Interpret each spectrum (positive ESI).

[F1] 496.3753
62.0618	2
104.1058	2	C5H14NO+
184.0725	21	C5H15NO4P+
283.1723	5
355.3559	3	C23H47O2+
414.2704	12
419.3499	2
435.3163	2
453.3327	19	C23H50O6P+ (loss of C2H5N)
461.3618	6
478.3287	8
478.3666	19	C25H53NO5P+ (loss of H2O)
479.3947	1
496.3729	100	C25H55NO6P+ precursor
Assignment: Ion formula C25H55NO6P+; adduct and structure open. Likely class: Glycerophospholipids. Confidence 0.92. tR 236 s.

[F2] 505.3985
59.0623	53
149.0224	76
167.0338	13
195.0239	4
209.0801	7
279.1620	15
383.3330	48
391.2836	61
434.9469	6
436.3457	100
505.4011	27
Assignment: Not annotated. tR 335 s.

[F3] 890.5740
184.0733	14	C5H15NO4P+
613.5172	56	C40H69O4+
776.5115	9
780.5516	100
786.6028	46
873.5536	15	C46H82O13P+ (loss of NH3)
890.5786	12	C46H85NO13P+ precursor
Assignment: Ion formula C46H85NO13P+; adduct and structure open. Likely class: Glycerophospholipids. Confidence 0.95. tR 336 s.

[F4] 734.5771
184.0721	6
282.2776	8	C18H36NO+
429.3716	15
489.3914	16
536.5026	7	C34H66NO3+
554.5114	48	C34H68NO4+
572.5226	100	C34H70NO5+
734.5707	57	C40H80NO10+ precursor
Assignment: Level 3: C40H79NO10 | [M+H]+ | HexCer 34:0;O4 or isomer. Compound class: hexosylceramide. tR 342 s.

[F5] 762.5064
184.0736	100	C5H15NO4P+
621.4855	9
756.5519	79
762.5127	13	C43H73NO8P+ precursor
Assignment: The ion is best explained as C43H73NO8P+. tR 348 s.

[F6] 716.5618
184.0725	8
252.2685	5	C17H34N+
264.2686	36	C18H34N+
506.4919	10	C33H64NO2+
518.4929	32	C34H64NO2+
520.5018	5
536.5020	43	C34H66NO3+
554.5084	6
575.5043	5	C37H67O4+
698.5566	100	C40H76NO8+ (loss of H2O)
716.5636	56	C40H78NO9+ precursor
Assignment: Ion C40H78NO9+, likely [M+H]+ of C40H77NO9; structure open. Likely class: Sphingolipids. Confidence 0.98. tR 360 s.

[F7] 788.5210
184.0736	72	C5H15NO4P+
185.0765	12
361.2745	7	C23H37O3+
502.3290	7	C26H49NO6P+
599.5026	9	C39H67O4+
605.5127	6	C38H69O5+
647.5027	100	C43H67O4+
729.5043	6
782.5678	13
783.5714	93
Assignment: Ion formula C45H75NO8P+; adduct and structure open. Likely class: Glycerophospholipids. Confidence 0.97. tR 362 s.

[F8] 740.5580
184.0733	64	C5H15NO4P+
599.5026	39	C39H67O4+
729.5907	100
740.5540	93	C42H79NO7P+ precursor
Assignment: Lipid: PC O-34:4 (C42H78NO7P, [M+H]+). tR 366 s.

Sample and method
Organism: Mus musculus
Material: plasma
Time: 10 months
Treatment: maternal Mediterranean diet plus BPA
Dataset: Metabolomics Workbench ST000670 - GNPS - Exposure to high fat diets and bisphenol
